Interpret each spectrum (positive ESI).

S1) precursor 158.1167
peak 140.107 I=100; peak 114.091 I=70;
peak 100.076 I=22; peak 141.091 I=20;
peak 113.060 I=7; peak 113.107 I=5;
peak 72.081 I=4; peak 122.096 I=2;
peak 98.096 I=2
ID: Likely formula C8H15NO2 ([M+H]+, ion C8H16NO2+). tR 64.6 min.
Peak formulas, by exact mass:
- 100.076 C5H10NO+
- 113.060 C6H9O2+
- 114.091 C6H12NO+
- 140.107 C8H14NO+
- 141.091 C8H13O2+

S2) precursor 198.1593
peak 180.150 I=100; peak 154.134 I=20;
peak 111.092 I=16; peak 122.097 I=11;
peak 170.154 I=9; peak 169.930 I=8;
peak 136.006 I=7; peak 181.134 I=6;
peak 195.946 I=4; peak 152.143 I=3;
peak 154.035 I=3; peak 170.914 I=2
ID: The ion is C10H20N3O+. tR 64.7 min.
Peak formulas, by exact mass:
- 111.092 C6H11N2+
- 122.097 C8H12N+
- 154.134 C8H16N3+
- 180.150 C10H18N3+
- 181.134 C10H17N2O+

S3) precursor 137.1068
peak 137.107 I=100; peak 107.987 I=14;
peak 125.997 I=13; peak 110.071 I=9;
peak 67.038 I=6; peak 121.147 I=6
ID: Unknown. tR 64.7 min.

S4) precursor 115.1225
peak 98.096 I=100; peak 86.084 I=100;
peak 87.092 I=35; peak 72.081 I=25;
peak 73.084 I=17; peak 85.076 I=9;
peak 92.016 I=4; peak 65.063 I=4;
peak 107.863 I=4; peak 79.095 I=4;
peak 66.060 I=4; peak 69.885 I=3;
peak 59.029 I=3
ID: Likely formula C6H14N2 ([M+H]+, ion C6H15N2+). tR 64.9 min.
Peak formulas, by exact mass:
- 72.081 C4H10N+
- 85.076 C4H9N2+
- 87.092 C4H11N2+
- 98.096 C6H12N+

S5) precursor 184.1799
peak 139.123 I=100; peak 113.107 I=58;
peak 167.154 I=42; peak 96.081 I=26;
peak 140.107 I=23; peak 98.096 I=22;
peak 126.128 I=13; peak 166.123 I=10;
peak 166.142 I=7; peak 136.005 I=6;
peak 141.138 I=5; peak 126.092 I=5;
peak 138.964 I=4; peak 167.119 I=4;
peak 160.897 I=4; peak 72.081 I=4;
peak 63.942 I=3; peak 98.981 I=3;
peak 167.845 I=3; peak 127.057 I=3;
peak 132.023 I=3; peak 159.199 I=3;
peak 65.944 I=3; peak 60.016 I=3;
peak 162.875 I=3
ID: The ion is C10H22N3+. tR 64.9 min.
Peak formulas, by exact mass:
- 96.081 C6H10N+
- 98.096 C6H12N+
- 113.107 C6H13N2+
- 126.128 C8H16N+
- 139.123 C8H15N2+
- 141.138 C8H17N2+
- 167.154 C10H19N2+

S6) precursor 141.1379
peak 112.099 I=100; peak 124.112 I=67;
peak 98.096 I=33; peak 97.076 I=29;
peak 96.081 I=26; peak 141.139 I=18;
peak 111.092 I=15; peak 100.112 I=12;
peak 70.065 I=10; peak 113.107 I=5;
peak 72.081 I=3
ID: Likely formula C8H16N2 ([M+H]+, ion C8H17N2+). tR 64.9 min.
Peak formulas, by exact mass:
- 70.065 C4H8N+
- 96.081 C6H10N+
- 97.076 C5H9N2+
- 98.096 C6H12N+
- 100.112 C6H14N+
- 111.092 C6H11N2+
- 113.107 C6H13N2+
- 124.112 C8H14N+
- 141.139 precursor

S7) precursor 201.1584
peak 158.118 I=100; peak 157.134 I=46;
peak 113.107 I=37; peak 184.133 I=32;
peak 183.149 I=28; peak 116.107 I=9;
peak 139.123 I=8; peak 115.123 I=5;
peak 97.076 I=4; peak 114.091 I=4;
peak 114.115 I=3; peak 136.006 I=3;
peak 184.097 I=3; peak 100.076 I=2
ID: The ion is C10H21N2O2+. tR 65.0 min.
Peak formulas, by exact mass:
- 97.076 C5H9N2+
- 113.107 C6H13N2+
- 115.123 C6H15N2+
- 116.107 C6H14NO+
- 139.123 C8H15N2+
- 157.134 C8H17N2O+
- 158.118 C8H16NO2+
- 183.149 C10H19N2O+
- 184.133 C10H18NO2+

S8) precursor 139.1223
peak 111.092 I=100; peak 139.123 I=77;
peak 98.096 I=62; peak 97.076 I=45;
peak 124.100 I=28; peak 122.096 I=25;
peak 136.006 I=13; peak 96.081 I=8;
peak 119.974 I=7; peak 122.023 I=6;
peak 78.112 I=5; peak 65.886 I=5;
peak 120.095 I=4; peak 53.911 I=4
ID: The ion is C8H15N2+. tR 65.1 min.
Peak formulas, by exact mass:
- 96.081 C6H10N+
- 97.076 C5H9N2+
- 98.096 C6H12N+
- 111.092 C6H11N2+
- 122.096 C8H12N+
- 139.123 precursor

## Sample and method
Source given for the study: environmental samples
MS platform: LTQ Orbitrap Velos Pro
Health: hydraulic fracturing unimpacted
Time: day 0
Material: stream water
Treatment: DBNPA biocide
Setting: West Elk stream
Microcosm type: abiotic
Data set: The impacts of the biocide 2-2-dibromo-3-nitrilopropionamide on microbial community structure and degradation potential in streams impacted by hydraulic fracturing activity
